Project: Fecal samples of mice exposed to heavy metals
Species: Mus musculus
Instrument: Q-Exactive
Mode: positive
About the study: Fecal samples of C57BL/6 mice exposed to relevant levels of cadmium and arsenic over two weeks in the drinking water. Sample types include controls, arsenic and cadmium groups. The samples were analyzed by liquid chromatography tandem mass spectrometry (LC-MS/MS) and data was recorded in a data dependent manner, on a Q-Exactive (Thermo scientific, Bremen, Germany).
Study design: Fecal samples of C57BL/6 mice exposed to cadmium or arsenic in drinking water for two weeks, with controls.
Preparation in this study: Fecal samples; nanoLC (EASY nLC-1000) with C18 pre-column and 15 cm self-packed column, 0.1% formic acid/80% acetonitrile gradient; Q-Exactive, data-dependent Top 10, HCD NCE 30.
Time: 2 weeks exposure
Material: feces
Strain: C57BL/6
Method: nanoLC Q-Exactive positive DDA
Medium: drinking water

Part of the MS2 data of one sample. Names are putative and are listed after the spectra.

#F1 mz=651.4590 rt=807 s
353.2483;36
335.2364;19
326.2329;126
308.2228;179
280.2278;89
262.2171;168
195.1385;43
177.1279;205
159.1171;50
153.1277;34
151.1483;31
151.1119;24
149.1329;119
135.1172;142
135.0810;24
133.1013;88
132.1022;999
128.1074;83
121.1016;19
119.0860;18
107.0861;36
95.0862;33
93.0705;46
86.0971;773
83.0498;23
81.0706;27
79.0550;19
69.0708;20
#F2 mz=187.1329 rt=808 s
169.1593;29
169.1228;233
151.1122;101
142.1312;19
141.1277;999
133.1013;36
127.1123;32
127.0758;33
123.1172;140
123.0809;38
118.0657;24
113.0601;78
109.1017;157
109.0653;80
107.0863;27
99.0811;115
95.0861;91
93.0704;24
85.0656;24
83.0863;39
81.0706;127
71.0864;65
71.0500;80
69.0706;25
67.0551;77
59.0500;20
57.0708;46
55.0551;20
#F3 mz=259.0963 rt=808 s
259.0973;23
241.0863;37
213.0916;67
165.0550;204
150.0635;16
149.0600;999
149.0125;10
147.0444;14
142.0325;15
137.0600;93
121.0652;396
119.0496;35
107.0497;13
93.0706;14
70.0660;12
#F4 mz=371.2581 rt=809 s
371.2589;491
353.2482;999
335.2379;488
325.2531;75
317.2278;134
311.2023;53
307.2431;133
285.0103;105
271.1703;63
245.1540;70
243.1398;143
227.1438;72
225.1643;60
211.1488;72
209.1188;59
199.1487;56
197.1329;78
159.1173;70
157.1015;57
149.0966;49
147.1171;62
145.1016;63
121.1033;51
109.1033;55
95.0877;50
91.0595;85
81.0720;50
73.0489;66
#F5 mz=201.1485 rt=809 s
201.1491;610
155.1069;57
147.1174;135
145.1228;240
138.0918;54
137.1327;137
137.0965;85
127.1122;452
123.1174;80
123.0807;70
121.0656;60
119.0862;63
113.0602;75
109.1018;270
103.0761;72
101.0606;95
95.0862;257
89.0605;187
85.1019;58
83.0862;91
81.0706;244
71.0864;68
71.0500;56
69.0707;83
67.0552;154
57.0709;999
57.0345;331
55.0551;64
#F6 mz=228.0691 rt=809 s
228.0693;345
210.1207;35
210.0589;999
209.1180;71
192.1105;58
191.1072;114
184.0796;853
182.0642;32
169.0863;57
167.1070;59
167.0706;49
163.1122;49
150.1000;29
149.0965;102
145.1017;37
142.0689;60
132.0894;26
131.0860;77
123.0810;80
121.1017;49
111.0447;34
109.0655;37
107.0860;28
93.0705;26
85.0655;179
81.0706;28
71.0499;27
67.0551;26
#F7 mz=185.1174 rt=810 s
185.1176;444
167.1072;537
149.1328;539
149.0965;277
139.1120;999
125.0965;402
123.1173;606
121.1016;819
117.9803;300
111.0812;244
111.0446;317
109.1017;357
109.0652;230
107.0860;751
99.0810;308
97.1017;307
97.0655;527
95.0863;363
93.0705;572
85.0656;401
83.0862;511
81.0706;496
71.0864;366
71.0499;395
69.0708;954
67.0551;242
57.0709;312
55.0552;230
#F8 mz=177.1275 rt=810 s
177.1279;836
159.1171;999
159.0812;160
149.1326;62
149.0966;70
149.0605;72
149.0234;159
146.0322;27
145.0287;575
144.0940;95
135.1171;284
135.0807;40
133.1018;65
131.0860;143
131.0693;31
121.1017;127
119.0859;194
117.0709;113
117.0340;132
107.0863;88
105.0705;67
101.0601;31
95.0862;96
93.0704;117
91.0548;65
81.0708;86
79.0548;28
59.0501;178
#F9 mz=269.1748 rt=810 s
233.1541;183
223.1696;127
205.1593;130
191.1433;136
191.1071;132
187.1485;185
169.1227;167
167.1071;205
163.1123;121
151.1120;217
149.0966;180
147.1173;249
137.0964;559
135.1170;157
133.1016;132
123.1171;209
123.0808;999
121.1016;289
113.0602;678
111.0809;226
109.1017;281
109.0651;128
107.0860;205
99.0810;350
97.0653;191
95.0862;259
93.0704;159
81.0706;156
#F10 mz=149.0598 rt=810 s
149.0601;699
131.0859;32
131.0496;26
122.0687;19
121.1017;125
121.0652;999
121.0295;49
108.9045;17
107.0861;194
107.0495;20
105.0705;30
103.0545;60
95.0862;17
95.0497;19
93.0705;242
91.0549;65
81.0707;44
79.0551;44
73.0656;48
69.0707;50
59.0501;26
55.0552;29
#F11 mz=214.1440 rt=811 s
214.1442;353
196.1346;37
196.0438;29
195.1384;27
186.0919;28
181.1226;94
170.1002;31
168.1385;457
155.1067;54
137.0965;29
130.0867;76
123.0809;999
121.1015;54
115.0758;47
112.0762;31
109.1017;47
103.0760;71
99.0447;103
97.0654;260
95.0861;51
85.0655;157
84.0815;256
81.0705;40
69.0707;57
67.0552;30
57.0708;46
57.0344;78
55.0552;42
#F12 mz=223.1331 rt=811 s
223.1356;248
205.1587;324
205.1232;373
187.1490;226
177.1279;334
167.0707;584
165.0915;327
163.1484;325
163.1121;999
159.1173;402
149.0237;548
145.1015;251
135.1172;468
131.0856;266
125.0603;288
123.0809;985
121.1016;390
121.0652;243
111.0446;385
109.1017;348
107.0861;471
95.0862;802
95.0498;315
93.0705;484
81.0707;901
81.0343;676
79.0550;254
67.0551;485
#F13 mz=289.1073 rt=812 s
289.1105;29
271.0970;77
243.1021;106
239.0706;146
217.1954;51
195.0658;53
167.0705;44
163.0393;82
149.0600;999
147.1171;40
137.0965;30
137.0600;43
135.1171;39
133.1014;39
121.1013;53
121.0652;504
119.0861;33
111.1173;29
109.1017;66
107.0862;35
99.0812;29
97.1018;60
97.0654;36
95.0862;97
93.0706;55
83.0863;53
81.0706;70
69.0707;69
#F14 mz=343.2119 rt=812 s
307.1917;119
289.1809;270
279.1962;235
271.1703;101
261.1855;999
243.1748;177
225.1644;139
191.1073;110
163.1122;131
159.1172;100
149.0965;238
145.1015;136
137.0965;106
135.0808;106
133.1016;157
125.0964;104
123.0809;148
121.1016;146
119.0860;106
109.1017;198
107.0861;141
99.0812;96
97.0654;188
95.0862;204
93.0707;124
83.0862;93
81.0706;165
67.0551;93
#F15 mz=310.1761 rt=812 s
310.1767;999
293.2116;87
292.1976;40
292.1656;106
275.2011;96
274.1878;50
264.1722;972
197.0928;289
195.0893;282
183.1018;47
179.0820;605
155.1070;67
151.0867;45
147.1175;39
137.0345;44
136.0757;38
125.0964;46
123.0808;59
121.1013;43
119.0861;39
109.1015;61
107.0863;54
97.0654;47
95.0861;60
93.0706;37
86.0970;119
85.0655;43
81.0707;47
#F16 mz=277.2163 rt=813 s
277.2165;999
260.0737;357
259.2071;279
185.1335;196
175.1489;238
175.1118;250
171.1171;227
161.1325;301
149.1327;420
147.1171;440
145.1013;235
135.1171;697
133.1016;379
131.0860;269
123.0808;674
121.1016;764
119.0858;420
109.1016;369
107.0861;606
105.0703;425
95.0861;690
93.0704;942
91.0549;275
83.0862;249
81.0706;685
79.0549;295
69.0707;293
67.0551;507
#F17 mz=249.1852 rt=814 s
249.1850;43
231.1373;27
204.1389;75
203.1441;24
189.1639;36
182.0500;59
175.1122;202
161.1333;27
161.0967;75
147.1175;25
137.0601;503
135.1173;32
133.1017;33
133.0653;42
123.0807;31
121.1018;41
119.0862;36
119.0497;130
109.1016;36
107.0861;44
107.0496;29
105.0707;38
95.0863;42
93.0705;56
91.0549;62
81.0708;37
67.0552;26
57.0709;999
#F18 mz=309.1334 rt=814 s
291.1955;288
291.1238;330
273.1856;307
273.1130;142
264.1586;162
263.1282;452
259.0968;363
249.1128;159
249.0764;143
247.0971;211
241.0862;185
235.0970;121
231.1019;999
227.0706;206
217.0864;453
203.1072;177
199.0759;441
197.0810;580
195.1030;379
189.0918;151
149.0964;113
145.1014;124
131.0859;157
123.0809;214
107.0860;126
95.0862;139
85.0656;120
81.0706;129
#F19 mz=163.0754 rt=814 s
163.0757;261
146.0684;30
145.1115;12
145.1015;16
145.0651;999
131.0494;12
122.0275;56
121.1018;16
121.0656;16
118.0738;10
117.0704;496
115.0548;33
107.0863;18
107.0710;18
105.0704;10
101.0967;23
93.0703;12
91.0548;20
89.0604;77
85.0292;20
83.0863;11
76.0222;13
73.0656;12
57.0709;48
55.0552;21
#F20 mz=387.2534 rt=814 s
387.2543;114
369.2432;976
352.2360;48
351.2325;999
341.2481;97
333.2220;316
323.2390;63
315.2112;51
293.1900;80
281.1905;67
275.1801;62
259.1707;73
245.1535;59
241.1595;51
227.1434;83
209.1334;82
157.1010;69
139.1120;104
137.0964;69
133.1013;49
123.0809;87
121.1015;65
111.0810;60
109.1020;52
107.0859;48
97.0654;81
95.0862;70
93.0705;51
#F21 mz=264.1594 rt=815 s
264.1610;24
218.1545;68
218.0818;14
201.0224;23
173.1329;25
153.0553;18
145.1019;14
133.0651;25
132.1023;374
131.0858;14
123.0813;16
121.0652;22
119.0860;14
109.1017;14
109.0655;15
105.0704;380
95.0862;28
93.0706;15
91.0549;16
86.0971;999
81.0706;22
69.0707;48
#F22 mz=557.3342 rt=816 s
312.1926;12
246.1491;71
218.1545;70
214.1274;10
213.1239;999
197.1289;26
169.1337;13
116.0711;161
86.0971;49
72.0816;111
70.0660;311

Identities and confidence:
F1 (651.4590): The ion is C36H63N2O8+. Likely class: Carboxylic acids and derivatives.
Structure candidates for C18H31NO4 [2M+H]+, most likely first: N-[[3-Hydroxy-2-(2-pentenyl)cyclopentyl]acetyl]isoleucine, CCC=CCC1C(O)CCC1CC(=O)NC(C(=O)O)C(C)CC: 0.30; other: 0.70
Peak formulas, by exact mass: 86.0971 = C5H12N+; 93.0705 = C7H9+; 128.1074 = C7H14NO+; 132.1022 = C6H14NO2+; 133.1013 = C10H13+; 135.1172 = C10H15+; 149.1329 = C11H17+; 159.1171 = C12H15+; 177.1279 = C12H17O+; 195.1385 = C12H19O2+; 262.2171 = C17H28NO+; 280.2278 = C17H30NO2+; 308.2228 = C18H30NO3+; 326.2329 = C18H32NO4+
F2 (187.1329): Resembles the [M+H-H2O]+ spectrum of Sebacic acid (O=C(O)CCCCCCCCC(=O)O, m/z 185.1172); the precursor differs by +H2. That gives C10H19O3+. Treat the relationship as a lead only.
Peak formulas, by exact mass: 67.0551 = C5H7+; 69.0706 = C5H9+; 71.0864 = C5H11+; 81.0706 = C6H9+; 83.0863 = C6H11+; 85.0656 = C5H9O+; 93.0704 = C7H9+; 95.0861 = C7H11+; 99.0811 = C6H11O+; 107.0863 = C8H11+; 109.1017 = C8H13+; 123.1172 = C9H15+; 133.1013 = C10H13+; 141.1277 = C9H17O+; 151.1122 = C10H15O+; 169.1228 = C10H17O2+
F3 (259.0963): The ion is C15H15O4+. Likely class: Stilbenes.
Peak formulas, by exact mass: 121.0652 = C8H9O+; 137.0600 = C8H9O2+; 149.0600 = C9H9O2+; 165.0550 = C9H9O3+; 213.0916 = C14H13O2+; 259.0973 = precursor
F4 (371.2581): Level 3: related to the [M+H-H2O]+ ion of Deoxycholic acid, CC(CCC(=O)O)C1CCC2C3CCC4CC(O)CCC4(C)C3CC(O)C12C, with -H4 (-4.0313 Da). That gives C24H35O3+. Treat the relationship as a lead only.
Peak formulas, by exact mass: 145.1016 = C11H13+; 147.1171 = C11H15+; 157.1015 = C12H13+; 159.1173 = C12H15+; 197.1329 = C15H17+; 199.1487 = C15H19+; 211.1488 = C16H19+; 225.1643 = C17H21+; 243.1398 = C16H19O2+; 271.1703 = C18H23O2+; 307.2431 = C23H31+; 317.2278 = C24H29+; 335.2379 = C24H31O+; 353.2482 = C24H33O2+; 371.2589 = precursor
F5 (201.1485): The ion is C11H21O3+.
Peak formulas, by exact mass: 55.0551 = C4H7+; 57.0345 = C3H5O+; 57.0709 = C4H9+; 67.0552 = C5H7+; 69.0707 = C5H9+; 71.0500 = C4H7O+; 71.0864 = C5H11+; 81.0706 = C6H9+; 83.0862 = C6H11+; 85.1019 = C6H13+; 95.0862 = C7H11+; 101.0606 = C5H9O2+; 103.0761 = C5H11O2+; 109.1018 = C8H13+; 113.0602 = C6H9O2+; 119.0862 = C9H11+; 121.0656 = C8H9O+; 123.0807 = C8H11O+; 123.1174 = C9H15+; 127.1122 = C8H15O+; 137.0965 = C9H13O+; 137.1327 = C10H17+; 145.1228 = C8H17O2+; 147.1174 = C11H15+; 155.1069 = C9H15O2+; 201.1491 = precursor
F6 (228.0691): Ion C10H14NO3S+, likely [M+H]+ of C10H13NO3S; structure open.
Peak formulas, by exact mass: 85.0655 = C5H9O+; 121.1017 = C9H13+; 123.0810 = C8H11O+; 131.0860 = C10H11+; 142.0689 = C7H12NS+; 149.0965 = C10H13O+; 167.0706 = C9H11O3+; 169.0863 = C9H13O3+; 184.0796 = C9H14NOS+; 210.0589 = C10H12NO2S+; 228.0693 = precursor
F7 (185.1174): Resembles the [M+H-H2O]+ spectrum of FA 13:1;O2 (m/z 227.1642); the precursor differs by -C3H6. Ion formula C10H17O3+. The link is tentative.
Peak formulas, by exact mass: 55.0552 = C4H7+; 57.0709 = C4H9+; 67.0551 = C5H7+; 69.0708 = C5H9+; 71.0499 = C4H7O+; 71.0864 = C5H11+; 81.0706 = C6H9+; 83.0862 = C6H11+; 85.0656 = C5H9O+; 93.0705 = C7H9+; 95.0863 = C7H11+; 97.0655 = C6H9O+; 97.1017 = C7H13+; 99.0810 = C6H11O+; 107.0860 = C8H11+; 109.1017 = C8H13+; 111.0812 = C7H11O+; 121.1016 = C9H13+; 123.1173 = C9H15+; 125.0965 = C8H13O+; 139.1120 = C9H15O+; 185.1176 = precursor
F8 (177.1275): The ion is C12H17O+.
Peak formulas, by exact mass: 59.0501 = C3H7O+; 81.0708 = C6H9+; 91.0548 = C7H7+; 93.0704 = C7H9+; 95.0862 = C7H11+; 105.0705 = C8H9+; 107.0863 = C8H11+; 117.0709 = C9H9+; 119.0859 = C9H11+; 121.1017 = C9H13+; 131.0860 = C10H11+; 133.1018 = C10H13+; 135.1171 = C10H15+; 149.0966 = C10H13O+; 149.1326 = C11H17+; 159.1171 = C12H15+; 177.1279 = precursor
F9 (269.1748): The ion is C15H25O4+.
Peak formulas, by exact mass: 81.0706 = C6H9+; 93.0704 = C7H9+; 95.0862 = C7H11+; 97.0653 = C6H9O+; 99.0810 = C6H11O+; 107.0860 = C8H11+; 109.0651 = C7H9O+; 109.1017 = C8H13+; 111.0809 = C7H11O+; 113.0602 = C6H9O2+; 121.1016 = C9H13+; 123.0808 = C8H11O+; 123.1171 = C9H15+; 133.1016 = C10H13+; 135.1170 = C10H15+; 137.0964 = C9H13O+; 147.1173 = C11H15+; 149.0966 = C10H13O+; 151.1120 = C10H15O+; 163.1123 = C11H15O+; 167.1071 = C10H15O2+; 169.1227 = C10H17O2+; 187.1485 = C14H19+; 191.1071 = C12H15O2+; 191.1433 = C13H19O+; 205.1593 = C14H21O+; 223.1696 = C14H23O2+; 233.1541 = C15H21O2+
F10 (149.0598): The ion is C9H9O2+. Possibly formed in the source.
Peak formulas, by exact mass: 79.0551 = C6H7+; 91.0549 = C7H7+; 93.0705 = C7H9+; 103.0545 = C8H7+; 121.0295 = C7H5O2+; 121.0652 = C8H9O+; 149.0601 = precursor
F11 (214.1440): Ion C11H20NO3+, likely [M+H]+ of C11H19NO3; structure open.
Peak formulas, by exact mass: 55.0552 = C4H7+; 57.0344 = C3H5O+; 57.0708 = C4H9+; 69.0707 = C5H9+; 81.0705 = C6H9+; 84.0815 = C5H10N+; 85.0655 = C5H9O+; 95.0861 = C7H11+; 97.0654 = C6H9O+; 99.0447 = C5H7O2+; 103.0760 = C5H11O2+; 109.1017 = C8H13+; 115.0758 = C6H11O2+; 121.1015 = C9H13+; 123.0809 = C8H11O+; 130.0867 = C6H12NO2+; 155.1067 = C9H15O2+; 168.1385 = C10H18NO+; 214.1442 = precursor
F12 (223.1331): The ion is C13H19O3+.
Peak formulas, by exact mass: 67.0551 = C5H7+; 79.0550 = C6H7+; 81.0343 = C5H5O+; 81.0707 = C6H9+; 93.0705 = C7H9+; 95.0498 = C6H7O+; 95.0862 = C7H11+; 107.0861 = C8H11+; 109.1017 = C8H13+; 111.0446 = C6H7O2+; 121.0652 = C8H9O+; 121.1016 = C9H13+; 123.0809 = C8H11O+; 125.0603 = C7H9O2+; 131.0856 = C10H11+; 135.1172 = C10H15+; 145.1015 = C11H13+; 159.1173 = C12H15+; 163.1121 = C11H15O+; 165.0915 = C10H13O2+; 167.0707 = C9H11O3+; 177.1279 = C12H17O+; 205.1232 = C13H17O2+; 223.1356 = precursor
F13 (289.1073): Ion C16H17O5+, likely [M+H]+ of C16H16O5; structure open.
Peak formulas, by exact mass: 69.0707 = C5H9+; 81.0706 = C6H9+; 83.0863 = C6H11+; 93.0706 = C7H9+; 95.0862 = C7H11+; 109.1017 = C8H13+; 121.0652 = C8H9O+; 121.1013 = C9H13+; 137.0600 = C8H9O2+; 149.0600 = C9H9O2+; 163.0393 = C9H7O3+; 167.0705 = C9H11O3+; 195.0658 = C10H11O4+; 239.0706 = C15H11O3+; 243.1021 = C15H15O3+; 271.0970 = C16H15O4+; 289.1105 = precursor
F14 (343.2119): Ion C18H31O6+, likely [M+H]+ of C18H30O6; structure open.
Peak formulas, by exact mass: 67.0551 = C5H7+; 81.0706 = C6H9+; 83.0862 = C6H11+; 93.0707 = C7H9+; 95.0862 = C7H11+; 97.0654 = C6H9O+; 99.0812 = C6H11O+; 107.0861 = C8H11+; 109.1017 = C8H13+; 119.0860 = C9H11+; 121.1016 = C9H13+; 123.0809 = C8H11O+; 125.0964 = C8H13O+; 133.1016 = C10H13+; 135.0808 = C9H11O+; 137.0965 = C9H13O+; 145.1015 = C11H13+; 149.0965 = C10H13O+; 159.1172 = C12H15+; 163.1122 = C11H15O+; 225.1644 = C17H21+; 243.1748 = C17H23O+; 261.1855 = C17H25O2+; 271.1703 = C18H23O2+; 279.1962 = C17H27O3+; 289.1809 = C18H25O3+; 307.1917 = C18H27O4+
F15 (310.1761): Ion C15H24N3O4+, likely [M+H]+ of C15H23N3O4; structure open.
Peak formulas, by exact mass: 81.0707 = C6H9+; 85.0655 = C5H9O+; 86.0970 = C5H12N+; 95.0861 = C7H11+; 97.0654 = C6H9O+; 107.0863 = C8H11+; 109.1015 = C8H13+; 121.1013 = C9H13+; 123.0808 = C8H11O+; 125.0964 = C8H13O+; 137.0345 = C6H5N2O2+; 151.0867 = C8H11N2O+; 155.1070 = C9H15O2+; 179.0820 = C9H11N2O2+; 183.1018 = C10H15O3+; 195.0893 = C10H13NO3+•; 197.0928 = C9H13N2O3+; 264.1722 = C14H22N3O2+; 292.1656 = C15H22N3O3+; 310.1767 = precursor
F16 (277.2163): The ion is C18H29O2+.
Peak formulas, by exact mass: 67.0551 = C5H7+; 69.0707 = C5H9+; 79.0549 = C6H7+; 81.0706 = C6H9+; 83.0862 = C6H11+; 91.0549 = C7H7+; 93.0704 = C7H9+; 95.0861 = C7H11+; 105.0703 = C8H9+; 107.0861 = C8H11+; 109.1016 = C8H13+; 119.0858 = C9H11+; 121.1016 = C9H13+; 123.0808 = C8H11O+; 131.0860 = C10H11+; 133.1016 = C10H13+; 135.1171 = C10H15+; 145.1013 = C11H13+; 147.1171 = C11H15+; 149.1327 = C11H17+; 161.1325 = C12H17+; 175.1118 = C12H15O+; 175.1489 = C13H19+; 259.2071 = C18H27O+; 277.2165 = precursor
F17 (249.1852): The ion is C16H25O2+.
Peak formulas, by exact mass: 57.0709 = C4H9+; 91.0549 = C7H7+; 93.0705 = C7H9+; 95.0863 = C7H11+; 107.0861 = C8H11+; 119.0497 = C8H7O+; 121.1018 = C9H13+; 133.0653 = C9H9O+; 137.0601 = C8H9O2+; 161.0967 = C11H13O+; 175.1122 = C12H15O+; 249.1850 = precursor
F18 (309.1334): Ion C16H21O6+, likely [M+H]+ of C16H20O6; structure open.
Structure candidates for C16H20O6 [M+H]+, most likely first: COC1=C(OC)C(=O)C(CC=C(C)CCC(=O)O)=C(C)C1=O: 0.10; COC1=C(OC)C(=O)C(CCC2(C)CCC(=O)O2)=C(C)C1=O: 0.07; COCC12C(=O)C(OC)=CC(=O)C1CC=C(C)C2CC(=O)O: 0.05; other: 0.78
Peak formulas, by exact mass: 81.0706 = C6H9+; 85.0656 = C5H9O+; 95.0862 = C7H11+; 107.0860 = C8H11+; 123.0809 = C8H11O+; 131.0859 = C10H11+; 145.1014 = C11H13+; 149.0964 = C10H13O+; 189.0918 = C12H13O2+; 195.1030 = C11H15O3+; 197.0810 = C10H13O4+; 199.0759 = C13H11O2+; 203.1072 = C13H15O2+; 217.0864 = C13H13O3+; 227.0706 = C14H11O3+; 231.1019 = C14H15O3+; 235.0970 = C13H15O4+; 241.0862 = C15H13O3+; 247.0971 = C14H15O4+; 249.0764 = C13H13O5+; 249.1128 = C14H17O4+; 259.0968 = C15H15O4+; 263.1282 = C15H19O4+; 273.1130 = C16H17O4+; 291.1238 = C16H19O5+
F19 (163.0754): Ion C10H11O2+, likely [M+H]+ of C10H10O2; structure open.
Peak formulas, by exact mass: 117.0704 = C9H9+; 145.0651 = C10H9O+; 163.0757 = precursor
F20 (387.2534): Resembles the [M+H-H2O]+ spectrum of 12-Ketolithocholic acid (CC(CCC(=O)O)C1CCC2C3CCC4CC(O)CCC4(C)C3CC(=O)C12C, m/z 373.2737); the precursor differs by +O -H2. That gives C24H35O4+. The link is tentative.
Peak formulas, by exact mass: 95.0862 = C7H11+; 107.0859 = C8H11+; 109.1020 = C8H13+; 121.1015 = C9H13+; 123.0809 = C8H11O+; 133.1013 = C10H13+; 227.1434 = C16H19O+; 241.1595 = C17H21O+; 259.1707 = C17H23O2+; 281.1905 = C20H25O+; 293.1900 = C21H25O+; 323.2390 = C23H31O+; 333.2220 = C24H29O+; 341.2481 = C23H33O2+; 351.2325 = C24H31O2+; 369.2432 = C24H33O3+; 387.2543 = precursor
F21 (264.1594): The ion is C15H22NO3+.
Peak formulas, by exact mass: 69.0707 = C5H9+; 86.0971 = C5H12N+; 105.0704 = C8H9+; 132.1023 = C6H14NO2+; 218.1545 = C14H20NO+; 264.1610 = precursor
F22 (557.3342): The ion is C30H45N4O6+.
Peak formulas, by exact mass: 70.0660 = C4H8N+; 72.0816 = C4H10N+; 86.0971 = C5H12N+; 116.0711 = C5H10NO2+; 213.1239 = C10H17N2O3+; 218.1545 = C14H20NO+; 246.1491 = C15H20NO2+
